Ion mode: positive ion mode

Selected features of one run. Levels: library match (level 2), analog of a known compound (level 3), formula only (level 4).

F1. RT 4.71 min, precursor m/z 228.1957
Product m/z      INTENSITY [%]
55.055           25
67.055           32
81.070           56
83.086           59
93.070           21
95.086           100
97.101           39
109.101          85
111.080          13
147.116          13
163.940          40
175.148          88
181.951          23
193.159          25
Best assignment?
Composition C13H26NO2+; not identified further. (p = 1.00).
Peak assignments: 193.159 C13H21O+ (loss of H2O + NH3); 175.148 C13H19+ (loss of 2 H2O + NH3); 147.116 C11H15+ (loss of C2H11NO2); 111.080 C7H11O+ (loss of C6H15NO); 109.101 C8H13+ (loss of C5H13NO2); 97.101 C7H13+ (loss of C6H13NO2); 95.086 C7H11+ (loss of C6H15NO2); 93.070 C7H9+ (loss of C6H17NO2); 83.086 C6H11+ (loss of C7H15NO2); 81.070 C6H9+ (loss of C7H17NO2); 67.055 C5H7+ (loss of C8H19NO2); 55.055 C4H7+ (loss of C9H19NO2)

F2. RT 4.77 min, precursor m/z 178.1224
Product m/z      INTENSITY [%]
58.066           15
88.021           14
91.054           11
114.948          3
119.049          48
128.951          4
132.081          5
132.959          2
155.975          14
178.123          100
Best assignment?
Composition C11H16NO+; not identified further. (p = 1.00).
Candidates for C11H16NO [M]+, with the chance of each: 23% trimethyl(phenacyl)azanium, C[N+](C)(C)CC(=O)c1ccccc1; 18% (3-formylphenyl)methyl-trimethylazanium, C[N+](C)(C)Cc1cccc(C=O)c1; 17% (2-formylphenyl)methyl-trimethylazanium, C[N+](C)(C)Cc1ccccc1C=O; 4% (4-formylphenyl)methyl-trimethylazanium, C[N+](C)(C)Cc1ccc(C=O)cc1; 38% not listed
Peak assignments: 178.123 C11H16NO+ precursor; 132.081 C9H10N+ (loss of C2H6O); 119.049 C8H7O+ (loss of C3H9N); 91.054 C7H7+ (loss of C4H9NO); 58.066 C3H8N+ (loss of C8H8O)

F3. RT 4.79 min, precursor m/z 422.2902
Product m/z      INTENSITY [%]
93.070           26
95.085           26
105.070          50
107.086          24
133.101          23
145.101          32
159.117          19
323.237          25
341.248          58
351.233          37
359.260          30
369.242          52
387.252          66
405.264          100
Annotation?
Level 3: related to the [M+NH4]+ ion of 12-Ketolithocholic acid, CC(CCC(=O)O)C1CCC2C3CCC4CC(O)CCC4(C)C3CC(=O)C12C, with +O -H2 (+13.9793 Da). That gives C24H36O5 ([M+NH4]+). Treat the relationship as a lead only.
Peak assignments: 405.264 C24H37O5+ (loss of NH3); 387.252 C24H35O4+ (loss of H2O + NH3); 369.242 C24H33O3+ (loss of 2 H2O + NH3); 351.233 C24H31O2+ (loss of H9NO3); 323.237 C23H31O+ (loss of CH9NO4); 159.117 C12H15+; 145.101 C11H13+; 133.101 C10H13+; 107.086 C8H11+; 105.070 C8H9+; 95.085 C7H11+; 93.070 C7H9+

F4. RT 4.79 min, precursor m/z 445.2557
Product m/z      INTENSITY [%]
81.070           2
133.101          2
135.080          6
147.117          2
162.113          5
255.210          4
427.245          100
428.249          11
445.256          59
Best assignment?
Likely formula C24H38O6 ([M+Na]+, ion C24H38NaO6+). (p = 0.91).
Peak assignments: 445.256 C24H38NaO6+ precursor; 427.245 C24H36NaO5+ (loss of H2O); 255.210 C19H27+ (loss of C5H11NaO6); 135.080 C9H11O+

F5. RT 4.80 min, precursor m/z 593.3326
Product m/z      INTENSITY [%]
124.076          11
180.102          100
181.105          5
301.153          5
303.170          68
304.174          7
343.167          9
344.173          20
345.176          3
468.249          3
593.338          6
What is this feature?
Likely formula C33H44N4O6 ([M+H]+, ion C33H45N4O6+). Class: Tetrapyrroles and derivatives. (p = 0.98).
Candidates for C33H44N4O6 [M+H]+, with the chance of each: 47% Urobilinogen, CCC1=C(C)C(Cc2[nH]c(Cc3[nH]c(CC4NC(=O)C(C)=C4CC)c(C)c3CCC(=O)O)c(CCC(=O)O)c2C)NC1=O; 14% CCC1=C(C)C(Cc2[nH]c(Cc3[nH]c(CC4NC(=O)C(CC)=C4C)c(C)c3CCC(=O)O)c(CCC(=O)O)c2C)NC1=O; 39% not listed
Peak assignments: 593.338 C33H45N4O6+ precursor; 344.173 C19H24N2O4+•; 343.167 C19H23N2O4+; 303.170 C17H23N2O3+; 180.102 C10H14NO2+; 124.076 C7H10NO+

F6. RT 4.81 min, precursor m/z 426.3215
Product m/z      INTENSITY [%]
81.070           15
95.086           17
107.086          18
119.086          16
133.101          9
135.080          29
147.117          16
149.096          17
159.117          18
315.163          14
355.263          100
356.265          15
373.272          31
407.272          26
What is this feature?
Likely formula C24H40O5 ([M+NH4]+, ion C24H44NO5+). Class: Steroids and steroid derivatives. (p = 0.98).
Candidates for C24H40O5 [M+NH4]+, with the chance of each: 7% CC(CCC(=O)O)C1CCC2C3C(O)CC4CC(O)CCC4(C)C3C(O)CC12C; 5% CC(CCC(=O)O)C1CCC2C3C(CCC12C)C1(C)CCC(O)CC1CC3(O)O; 3% CC(CCC(=O)O)C1CC(O)C2C3CCC4CC(O)CCC4(C)C3C(O)CC12C; 85% not listed
Peak assignments: 355.263 C24H35O2+ (loss of H9NO3); 159.117 C12H15+; 149.096 C10H13O+; 147.117 C11H15+; 135.080 C9H11O+; 133.101 C10H13+; 119.086 C9H11+; 107.086 C8H11+; 95.086 C7H11+; 81.070 C6H9+

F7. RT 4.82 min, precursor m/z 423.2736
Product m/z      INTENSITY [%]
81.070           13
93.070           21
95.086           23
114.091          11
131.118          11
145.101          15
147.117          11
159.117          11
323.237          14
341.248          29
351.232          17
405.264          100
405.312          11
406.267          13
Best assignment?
Likely formula C24H38O6 ([M+H]+, ion C24H39O6+). (p = 0.94).
Peak assignments: 405.264 C24H37O5+ (loss of H2O); 351.232 C24H31O2+ (loss of H8O4); 341.248 C23H33O2+ (loss of CH6O4); 323.237 C23H31O+ (loss of CH8O5); 159.117 C12H15+; 147.117 C11H15+; 145.101 C11H13+; 95.086 C7H11+; 93.070 C7H9+; 81.070 C6H9+

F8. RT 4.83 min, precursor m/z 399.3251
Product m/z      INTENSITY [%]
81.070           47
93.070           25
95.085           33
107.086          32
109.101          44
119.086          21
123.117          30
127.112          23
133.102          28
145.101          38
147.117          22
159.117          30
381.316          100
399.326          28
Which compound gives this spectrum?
Composition C27H43O2+; not identified further. Class: Steroids and steroid derivatives. (p = 1.00).
Peak assignments: 399.326 C27H43O2+ precursor; 381.316 C27H41O+ (loss of H2O); 159.117 C12H15+; 147.117 C11H15+; 145.101 C11H13+; 133.102 C10H13+; 127.112 C8H15O+; 123.117 C9H15+; 119.086 C9H11+; 109.101 C8H13+; 107.086 C8H11+; 95.085 C7H11+; 93.070 C7H9+; 81.070 C6H9+

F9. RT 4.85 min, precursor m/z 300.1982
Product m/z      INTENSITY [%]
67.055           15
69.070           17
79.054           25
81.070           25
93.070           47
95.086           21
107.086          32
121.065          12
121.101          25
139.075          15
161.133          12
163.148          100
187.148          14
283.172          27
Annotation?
Composition C16H30NO2S+; not identified further. (p = 0.93).
Peak assignments: 283.172 C16H27O2S+ (loss of NH3); 187.148 C14H19+ (loss of C2H11NO2S); 163.148 C12H19+ (loss of C4H11NO2S); 161.133 C12H17+ (loss of C4H13NO2S); 139.075 C8H11O2+ (loss of C8H19NS); 121.101 C9H13+ (loss of C7H17NO2S); 121.065 C8H9O+ (loss of C8H21NOS); 107.086 C8H11+ (loss of C8H19NO2S); 95.086 C7H11+; 93.070 C7H9+; 81.070 C6H9+; 79.054 C6H7+; 69.070 C5H9+; 67.055 C5H7+

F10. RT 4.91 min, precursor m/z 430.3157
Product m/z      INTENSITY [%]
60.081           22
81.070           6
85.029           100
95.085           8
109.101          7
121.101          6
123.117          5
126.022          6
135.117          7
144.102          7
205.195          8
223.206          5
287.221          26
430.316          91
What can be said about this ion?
CAR 16:1;O2, C23H43NO6, [M+H]+; acylcarnitine by its class-specific fragments.
Peak assignments: 430.316 C23H44NO6+ precursor; 287.221 C16H31O4+ (loss of C7H13NO2); 223.206 C15H27O+; 205.195 C15H25+; 144.102 C7H14NO2+; 135.117 C10H15+; 123.117 C9H15+; 121.101 C9H13+; 109.101 C8H13+; 95.085 C7H11+; 85.029 C4H5O2+; 81.070 C6H9+; 60.081 C3H10N+

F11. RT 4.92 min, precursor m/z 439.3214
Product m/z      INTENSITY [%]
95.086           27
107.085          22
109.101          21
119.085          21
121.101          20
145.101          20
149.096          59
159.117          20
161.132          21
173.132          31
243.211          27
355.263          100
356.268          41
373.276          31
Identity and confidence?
Composition C29H43O3+; not identified further. (p = 1.00).
Peak assignments: 355.263 C24H35O2+ (loss of C5H8O); 243.211 C18H27+ (loss of C11H16O3); 173.132 C13H17+; 161.132 C12H17+; 159.117 C12H15+; 149.096 C10H13O+; 145.101 C11H13+; 121.101 C9H13+; 119.085 C9H11+; 109.101 C8H13+; 107.085 C8H11+; 95.086 C7H11+

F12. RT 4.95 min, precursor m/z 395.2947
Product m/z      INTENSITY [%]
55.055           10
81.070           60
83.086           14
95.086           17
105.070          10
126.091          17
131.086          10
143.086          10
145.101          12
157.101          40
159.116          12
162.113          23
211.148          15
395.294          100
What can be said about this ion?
Composition C27H39O2+; not identified further. Class: Steroids and steroid derivatives. (p = 1.00).
Peak assignments: 395.294 C27H39O2+ precursor; 211.148 C16H19+ (loss of C11H20O2); 159.116 C12H15+; 157.101 C12H13+; 145.101 C11H13+; 143.086 C11H11+; 131.086 C10H11+; 105.070 C8H9+; 95.086 C7H11+; 83.086 C6H11+; 81.070 C6H9+; 55.055 C4H7+

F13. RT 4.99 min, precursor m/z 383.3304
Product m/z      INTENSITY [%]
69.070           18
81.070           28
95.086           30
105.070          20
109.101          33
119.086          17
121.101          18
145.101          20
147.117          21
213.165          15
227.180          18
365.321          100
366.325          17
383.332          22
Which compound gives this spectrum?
Composition C27H43O+; not identified further. Class: Steroids and steroid derivatives. (p = 1.00).
Peak assignments: 383.332 C27H43O+ precursor; 365.321 C27H41+ (loss of H2O); 227.180 C17H23+ (loss of C10H20O); 213.165 C16H21+ (loss of C11H22O); 147.117 C11H15+; 145.101 C11H13+; 121.101 C9H13+; 119.086 C9H11+; 109.101 C8H13+; 105.070 C8H9+; 95.086 C7H11+; 81.070 C6H9+; 69.070 C5H9+

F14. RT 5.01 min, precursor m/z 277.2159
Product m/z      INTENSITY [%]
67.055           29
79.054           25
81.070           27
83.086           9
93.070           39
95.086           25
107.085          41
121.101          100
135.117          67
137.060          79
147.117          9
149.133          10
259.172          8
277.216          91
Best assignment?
Composition C18H29O2+; not identified further. Class: Fatty Acyls. (p = 1.00).
Peak assignments: 277.216 C18H29O2+ precursor; 149.133 C11H17+ (loss of C7H12O2); 147.117 C11H15+ (loss of C7H14O2); 137.060 C8H9O2+ (loss of C10H20); 135.117 C10H15+ (loss of C8H14O2); 121.101 C9H13+ (loss of C9H16O2); 107.085 C8H11+ (loss of C10H18O2); 95.086 C7H11+ (loss of C11H18O2); 93.070 C7H9+ (loss of C11H20O2); 83.086 C6H11+ (loss of C12H18O2); 81.070 C6H9+ (loss of C12H20O2); 79.054 C6H7+ (loss of C12H22O2); 67.055 C5H7+

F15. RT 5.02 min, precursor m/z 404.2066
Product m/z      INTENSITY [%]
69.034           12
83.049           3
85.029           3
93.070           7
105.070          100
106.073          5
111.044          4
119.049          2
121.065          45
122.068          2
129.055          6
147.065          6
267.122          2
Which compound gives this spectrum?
Likely formula C22H26O6 ([M+NH4]+, ion C22H30NO6+). (p = 0.98).
Candidates for C22H26O6 [M+NH4]+, with the chance of each: 47% Cc1ccc(C2OC3COC(c4ccc(C)cc4)OC3C(C(O)CO)O2)cc1; 9% Cc1ccc(C2OCC(C(O)C(O)C3COC(c4ccc(C)cc4)O3)O2)cc1; 4% Cc1ccccc1C1OC2COC(c3ccccc3C)OC2C(C(O)CO)O1; 3% Cc1ccc(C2OCC(C3OC(c4ccc(C)cc4)OC3C(O)CO)O2)cc1; 37% not listed
Peak assignments: 147.065 C6H11O4+; 129.055 C6H9O3+; 121.065 C8H9O+; 111.044 C6H7O2+; 105.070 C8H9+; 93.070 C7H9+; 69.034 C4H5O+

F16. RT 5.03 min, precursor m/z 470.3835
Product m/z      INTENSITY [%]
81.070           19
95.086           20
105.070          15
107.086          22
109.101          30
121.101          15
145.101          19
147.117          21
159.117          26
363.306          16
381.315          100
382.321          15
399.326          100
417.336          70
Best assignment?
Likely formula C27H48O5 ([M+NH4]+, ion C27H52NO5+). Class: Steroids and steroid derivatives. (p = 0.98).
Candidates for C27H48O5 [M+NH4]+, with the chance of each: 14% 5beta-Bufol, CC(CCCC(C)(O)CO)C1CCC2C3C(O)CC4CC(O)CCC4(C)C3CC(O)C12C; 8% 5b-Cholestane-3a,7a,12a,24,25-pentol, CC(CCC(O)C(C)(C)O)C1CCC2C3C(O)CC4CC(O)CCC4(C)C3CC(O)C12C; 5% 5b-Cholestane-3a,7a,12a,23R,25-pentol, CC(CC(O)CC(C)(C)O)C1CCC2C3C(O)CC4CC(O)CCC4(C)C3CC(O)C12C; 4% 5beta-cholestane-3alpha,7alpha,12alpha,24,26-pentol, CC(CO)C(O)CCC(C)C1CCC2C3C(O)CC4CC(O)CCC4(C)C3CC(O)C12C; 69% not listed
Peak assignments: 417.336 C27H45O3+ (loss of 2 H2O + NH3); 399.326 C27H43O2+ (loss of H9NO3); 381.315 C27H41O+ (loss of H11NO4); 159.117 C12H15+; 147.117 C11H15+; 145.101 C11H13+; 121.101 C9H13+; 109.101 C8H13+; 107.086 C8H11+; 105.070 C8H9+; 95.086 C7H11+; 81.070 C6H9+

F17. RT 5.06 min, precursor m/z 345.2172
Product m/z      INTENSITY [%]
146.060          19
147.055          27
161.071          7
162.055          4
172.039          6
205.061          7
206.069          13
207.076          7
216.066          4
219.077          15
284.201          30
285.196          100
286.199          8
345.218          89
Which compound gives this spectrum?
Likely formula C20H28N2O3 ([M+H]+, ion C20H29N2O3+). (p = 0.86).
Peak assignments: 345.218 C20H29N2O3+ precursor; 285.196 C18H25N2O+ (loss of C2H4O2); 284.201 C19H26NO+ (loss of CH3NO2); 219.077 C11H11N2O3+ (loss of C9H18); 216.066 C12H10NO3+ (loss of C8H19N); 207.076 C10H11N2O3+ (loss of C10H18); 206.069 C10H10N2O3+•; 205.061 C10H9N2O3+ (loss of C10H20); 172.039 C10H6NO2+ (loss of C10H23NO); 162.055 C9H8NO2+ (loss of C11H21NO); 161.071 C9H9N2O+ (loss of C11H20O2); 147.055 C8H7N2O+ (loss of C12H22O2); 146.060 C9H8NO+ (loss of C11H21NO2)

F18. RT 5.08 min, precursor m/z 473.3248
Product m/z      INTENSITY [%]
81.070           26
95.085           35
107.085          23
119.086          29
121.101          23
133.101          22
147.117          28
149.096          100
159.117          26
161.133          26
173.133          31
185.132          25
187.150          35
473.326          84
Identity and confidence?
Likely formula C29H44O5 ([M+H]+, ion C29H45O5+). (p = 0.92).
Peak assignments: 473.326 C29H45O5+ precursor; 185.132 C14H17+; 173.133 C13H17+; 161.133 C12H17+; 159.117 C12H15+; 149.096 C10H13O+; 147.117 C11H15+; 133.101 C10H13+; 121.101 C9H13+; 119.086 C9H11+; 107.085 C8H11+; 95.085 C7H11+; 81.070 C6H9+

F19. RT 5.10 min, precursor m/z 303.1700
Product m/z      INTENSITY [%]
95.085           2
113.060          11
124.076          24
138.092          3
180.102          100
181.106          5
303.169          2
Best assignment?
C17H23N2O3+ fits the precursor and fragments; [M+H]+ of C17H22N2O3. Structure not assigned.
Peak assignments: 303.169 C17H23N2O3+ precursor; 180.102 C10H14NO2+ (loss of C7H9NO); 124.076 C7H10NO+ (loss of C10H13NO2); 113.060 C6H9O2+ (loss of C11H14N2O)

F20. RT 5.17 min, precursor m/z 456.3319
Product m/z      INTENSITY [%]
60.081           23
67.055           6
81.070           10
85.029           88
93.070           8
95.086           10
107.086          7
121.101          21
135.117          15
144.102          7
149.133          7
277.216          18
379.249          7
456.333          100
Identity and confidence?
Level 3: CAR 18:2;O2 | C25H45NO6 | [M+H]+.
Peak assignments: 456.333 C25H46NO6+ precursor; 379.249 C22H35O5+ (loss of C3H11NO); 277.216 C18H29O2+ (loss of C7H17NO4); 149.133 C11H17+; 144.102 C7H14NO2+; 135.117 C10H15+; 121.101 C9H13+; 107.086 C8H11+; 95.086 C7H11+; 93.070 C7H9+; 85.029 C4H5O2+; 81.070 C6H9+; 67.055 C5H7+; 60.081 C3H10N+

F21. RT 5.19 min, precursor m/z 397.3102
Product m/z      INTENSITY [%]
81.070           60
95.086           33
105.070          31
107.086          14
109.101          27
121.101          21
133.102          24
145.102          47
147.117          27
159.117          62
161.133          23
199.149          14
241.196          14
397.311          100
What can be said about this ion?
Composition C27H41O2+; not identified further. Class: Steroids and steroid derivatives. (p = 1.00).
Candidates, with the chance of each: 22% 3beta,7alpha-Dihydroxy-5-cholestenoate, CC(CCCC(C)C1CCC2C3C(O)C=C4CC(O)CCC4(C)C3CCC12C)C(=O)O as [M+H-2H2O]+; 4% CC(CCCC(C)C1CCC2C3C=CC4=CC(O)CCC4(C)C3CCC12C)C(=O)O as [M+H-H2O]+; 4% 3beta,4beta-dihydroxycholest-5-en-26-oate, CC(CCCC(C)C1CCC2C3CC=C4C(O)C(O)CCC4(C)C3CCC12C)C(=O)O as [M+H-2H2O]+; 70% not listed
Peak assignments: 397.311 C27H41O2+ precursor; 199.149 C15H19+ (loss of C12H22O2); 161.133 C12H17+; 159.117 C12H15+; 147.117 C11H15+; 145.102 C11H13+; 133.102 C10H13+; 121.101 C9H13+; 109.101 C8H13+; 107.086 C8H11+; 105.070 C8H9+; 95.086 C7H11+; 81.070 C6H9+

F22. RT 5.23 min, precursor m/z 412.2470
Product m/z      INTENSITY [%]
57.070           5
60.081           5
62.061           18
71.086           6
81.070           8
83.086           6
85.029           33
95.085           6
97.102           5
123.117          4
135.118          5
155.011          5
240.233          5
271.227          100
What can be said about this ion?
[M+H]+ of LPE 13:0, C18H38NO7P (rule-based lipid annotation).
Peak assignments: 271.227 C16H31O3+ (loss of C2H8NO4P); 240.233 C15H30NO+ (loss of C3H9O6P); 155.011 C3H8O5P+; 135.118 C10H15+; 123.117 C9H15+; 97.102 C7H13+; 95.085 C7H11+; 85.029 C4H5O2+; 83.086 C6H11+; 81.070 C6H9+; 71.086 C5H11+; 62.061 C2H8NO+; 57.070 C4H9+

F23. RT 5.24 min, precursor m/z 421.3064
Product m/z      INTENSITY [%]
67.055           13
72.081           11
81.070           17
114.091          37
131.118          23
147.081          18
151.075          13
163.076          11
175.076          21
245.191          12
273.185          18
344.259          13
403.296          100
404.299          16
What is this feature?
Likely formula C24H40N2O4 ([M+H]+, ion C24H41N2O4+). (p = 0.83).
Peak assignments: 403.296 C24H39N2O3+ (loss of H2O); 344.259 C22H34NO2+ (loss of C2H7NO2); 273.185 C18H25O2+ (loss of C6H16N2O2); 245.191 C17H25O+ (loss of C7H16N2O3); 175.076 C11H11O2+; 163.076 C10H11O2+; 151.075 C9H11O2+; 147.081 C10H11O+; 131.118 C6H15N2O+; 114.091 C6H12NO+; 81.070 C6H9+; 72.081 C4H10N+; 67.055 C5H7+

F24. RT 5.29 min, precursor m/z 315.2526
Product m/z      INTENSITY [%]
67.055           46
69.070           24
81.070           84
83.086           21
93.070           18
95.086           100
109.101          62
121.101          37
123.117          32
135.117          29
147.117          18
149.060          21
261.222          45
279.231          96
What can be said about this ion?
Likely formula C18H34O4 ([M+H]+, ion C18H35O4+). (p = 0.80).
Candidates for C18H34O4 [M+H]+, with the chance of each: 10% 18-hydroxy-(9,10)-epoxy-octadecanoate, O=C(O)CCCCCCCC1OC1CCCCCCCCO; 90% not listed
Peak assignments: 279.231 C18H31O2+ (loss of 2 H2O); 261.222 C18H29O+ (loss of 3 H2O); 147.117 C11H15+ (loss of C7H20O4); 135.117 C10H15+ (loss of C8H20O4); 123.117 C9H15+ (loss of C9H20O4); 121.101 C9H13+ (loss of C9H22O4); 109.101 C8H13+; 95.086 C7H11+; 93.070 C7H9+; 83.086 C6H11+; 81.070 C6H9+; 69.070 C5H9+; 67.055 C5H7+

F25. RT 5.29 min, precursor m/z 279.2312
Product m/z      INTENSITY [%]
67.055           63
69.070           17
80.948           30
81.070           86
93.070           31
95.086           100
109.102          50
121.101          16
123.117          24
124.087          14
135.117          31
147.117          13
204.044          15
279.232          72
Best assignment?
Composition C18H31O2+; not identified further. Class: Fatty Acyls. (p = 1.00).
Peak assignments: 279.232 C18H31O2+ precursor; 147.117 C11H15+ (loss of C7H16O2); 135.117 C10H15+ (loss of C8H16O2); 123.117 C9H15+ (loss of C9H16O2); 121.101 C9H13+ (loss of C9H18O2); 109.102 C8H13+ (loss of C10H18O2); 95.086 C7H11+ (loss of C11H20O2); 93.070 C7H9+ (loss of C11H22O2); 81.070 C6H9+ (loss of C12H22O2); 69.070 C5H9+; 67.055 C5H7+

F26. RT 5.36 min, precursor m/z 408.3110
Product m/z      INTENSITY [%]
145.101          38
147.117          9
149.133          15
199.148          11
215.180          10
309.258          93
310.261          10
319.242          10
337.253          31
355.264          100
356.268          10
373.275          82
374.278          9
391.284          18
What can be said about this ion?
Level 3: C24H38O4 | [M+NH4]+ | 12-Ketolithocholic acid or isomer | CC(CCC(=O)O)C1CCC2C3CCC4CC(O)CCC4(C)C3CC(=O)C12C. (Steroids and steroid derivatives).
Peak assignments: 391.284 C24H39O4+ (loss of NH3); 373.275 C24H37O3+ (loss of H2O + NH3); 355.264 C24H35O2+ (loss of 2 H2O + NH3); 337.253 C24H33O+ (loss of H9NO3); 309.258 C23H33+ (loss of CH9NO4); 215.180 C16H23+ (loss of C8H19NO4); 199.148 C15H19+; 149.133 C11H17+; 147.117 C11H15+; 145.101 C11H13+

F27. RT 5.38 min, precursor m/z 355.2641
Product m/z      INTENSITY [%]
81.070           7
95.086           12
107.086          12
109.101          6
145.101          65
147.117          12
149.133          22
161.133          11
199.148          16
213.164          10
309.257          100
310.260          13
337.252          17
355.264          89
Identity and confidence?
Composition C24H35O2+; not identified further. Class: Steroids and steroid derivatives. May be an in-source fragment. (p = 1.00).
Peak assignments: 355.264 C24H35O2+ precursor; 337.252 C24H33O+ (loss of H2O); 309.257 C23H33+ (loss of CH2O2); 213.164 C16H21+ (loss of C8H14O2); 199.148 C15H19+ (loss of C9H16O2); 161.133 C12H17+ (loss of C12H18O2); 149.133 C11H17+; 147.117 C11H15+; 145.101 C11H13+; 109.101 C8H13+; 107.086 C8H11+; 95.086 C7H11+; 81.070 C6H9+

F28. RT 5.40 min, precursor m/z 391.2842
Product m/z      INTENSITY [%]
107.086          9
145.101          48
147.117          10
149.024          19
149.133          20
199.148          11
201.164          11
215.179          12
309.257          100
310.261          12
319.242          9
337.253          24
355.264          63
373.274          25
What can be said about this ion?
[M+H]+, C24H38O4, CC(CCC(=O)O)C1CCC2C3CCC4CC(O)CCC4(C)C3CC(=O)C12C, 12-Ketolithocholic acid [level 2]. Belongs to Lipids and lipid-like molecules / Steroids and steroid derivatives. Co-elutes with F26, which gives this ion as a fragment: possibly formed in the source.
Peak assignments: 373.274 C24H37O3+ (loss of H2O); 355.264 C24H35O2+ (loss of 2 H2O); 337.253 C24H33O+ (loss of 3 H2O); 319.242 C24H31+ (loss of H8O4); 309.257 C23H33+ (loss of CH6O4); 215.179 C16H23+ (loss of C8H16O4); 201.164 C15H21+ (loss of C9H18O4); 199.148 C15H19+ (loss of C9H20O4); 149.133 C11H17+; 147.117 C11H15+; 145.101 C11H13+; 107.086 C8H11+

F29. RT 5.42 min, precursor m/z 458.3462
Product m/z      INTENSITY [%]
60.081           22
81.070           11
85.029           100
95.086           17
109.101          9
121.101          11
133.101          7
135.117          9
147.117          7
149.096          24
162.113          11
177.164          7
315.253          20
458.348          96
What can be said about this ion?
Fragments are those of a acylcarnitine. Mass fits CAR 18:1;O2, C25H47NO6, as [M+H]+.
Peak assignments: 458.348 C25H48NO6+ precursor; 315.253 C18H35O4+ (loss of C7H13NO2); 177.164 C13H21+; 162.113 C7H16NO3+; 149.096 C10H13O+; 147.117 C11H15+; 135.117 C10H15+; 133.101 C10H13+; 121.101 C9H13+; 109.101 C8H13+; 95.086 C7H11+; 85.029 C4H5O2+; 81.070 C6H9+; 60.081 C3H10N+

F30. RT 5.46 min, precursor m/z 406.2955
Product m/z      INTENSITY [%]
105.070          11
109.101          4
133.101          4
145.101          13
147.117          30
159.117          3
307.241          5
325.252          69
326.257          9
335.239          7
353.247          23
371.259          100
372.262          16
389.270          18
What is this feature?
Composition C24H40NO4+; not identified further. Class: Steroids and steroid derivatives. (p = 1.00).
Peak assignments: 389.270 C24H37O4+ (loss of NH3); 371.259 C24H35O3+ (loss of H2O + NH3); 353.247 C24H33O2+ (loss of 2 H2O + NH3); 335.239 C24H31O+ (loss of H9NO3); 325.252 C23H33O+ (loss of CH7NO3); 307.241 C23H31+ (loss of CH9NO4); 147.117 C11H15+; 145.101 C11H13+; 133.101 C10H13+; 105.070 C8H9+

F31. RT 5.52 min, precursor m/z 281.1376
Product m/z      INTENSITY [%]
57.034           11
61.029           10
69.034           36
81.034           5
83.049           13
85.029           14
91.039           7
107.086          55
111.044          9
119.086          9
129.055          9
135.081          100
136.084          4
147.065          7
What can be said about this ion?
Composition C15H21O5+; not identified further. (p = 1.00).
Candidates for C15H22O6 [M+H-H2O]+, with the chance of each: 27% Cc1ccc(C2OC(CO)C(O)C(C(O)CO)O2)cc1C; 9% Cc1ccc(C2OCC(O)C(C(O)C(O)CO)O2)cc1C; 7% Cc1ccc(C2OCC(O)C(C(O)C(O)CO)O2)c(C)c1; 57% not listed
Peak assignments: 147.065 C6H11O4+ (loss of C9H10O); 135.081 C9H11O+ (loss of C6H10O4); 129.055 C6H9O3+ (loss of C9H12O2); 119.086 C9H11+ (loss of C6H10O5); 111.044 C6H7O2+ (loss of C9H14O3); 107.086 C8H11+ (loss of C7H10O5); 91.039 C3H7O3+ (loss of C12H14O2); 85.029 C4H5O2+ (loss of C11H16O3); 83.049 C5H7O+ (loss of C10H14O4); 81.034 C5H5O+; 69.034 C4H5O+; 61.029 C2H5O2+; 57.034 C3H5O+

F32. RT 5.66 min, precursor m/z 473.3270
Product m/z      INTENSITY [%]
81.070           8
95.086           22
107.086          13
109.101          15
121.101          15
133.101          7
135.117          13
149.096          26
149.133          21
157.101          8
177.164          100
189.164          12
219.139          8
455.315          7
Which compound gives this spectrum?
Composition C29H45O5+; not identified further. (p = 1.00).
Peak assignments: 455.315 C29H43O4+ (loss of H2O); 219.139 C14H19O2+; 189.164 C14H21+; 177.164 C13H21+; 157.101 C12H13+; 149.133 C11H17+; 149.096 C10H13O+; 135.117 C10H15+; 133.101 C10H13+; 121.101 C9H13+; 109.101 C8H13+; 107.086 C8H11+; 95.086 C7H11+; 81.070 C6H9+

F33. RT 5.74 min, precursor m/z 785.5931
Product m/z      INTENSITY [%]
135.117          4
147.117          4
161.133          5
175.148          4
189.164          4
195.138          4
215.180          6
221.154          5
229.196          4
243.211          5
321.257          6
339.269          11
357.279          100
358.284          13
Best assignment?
Composition C48H81O8+; not identified further. Class: Steroids and steroid derivatives. (p = 1.00).
Candidates for C24H40O4 [2M+H]+, with the chance of each: 30% Deoxycholic acid, CC(CCC(=O)O)C1CCC2C3CCC4CC(O)CCC4(C)C3CC(O)C12C; 13% ChenoDeoxyCholic acid, CC(CCC(=O)O)C1CCC2C3C(O)CC4CC(O)CCC4(C)C3CCC12C; 5% Hyodeoxycholic acid, CC(CCC(=O)O)C1CCC2C3CC(O)C4CC(O)CCC4(C)C3CCC12C; 4% CC(CCC(=O)O)C1CCC2C3CCC4CC(O)CCC4(C)C3C(O)CC12C; 3% 1beta,3alpha-Dihydroxy-5beta-cholan-24-oic Acid, CC(CCC(=O)O)C1CCC2C3CCC4CC(O)CC(O)C4(C)C3CCC12C; 45% not listed
Peak assignments: 357.279 C24H37O2+; 339.269 C24H35O+; 321.257 C24H33+; 243.211 C18H27+; 221.154 C14H21O2+; 215.180 C16H23+; 175.148 C13H19+; 161.133 C12H17+; 147.117 C11H15+; 135.117 C10H15+
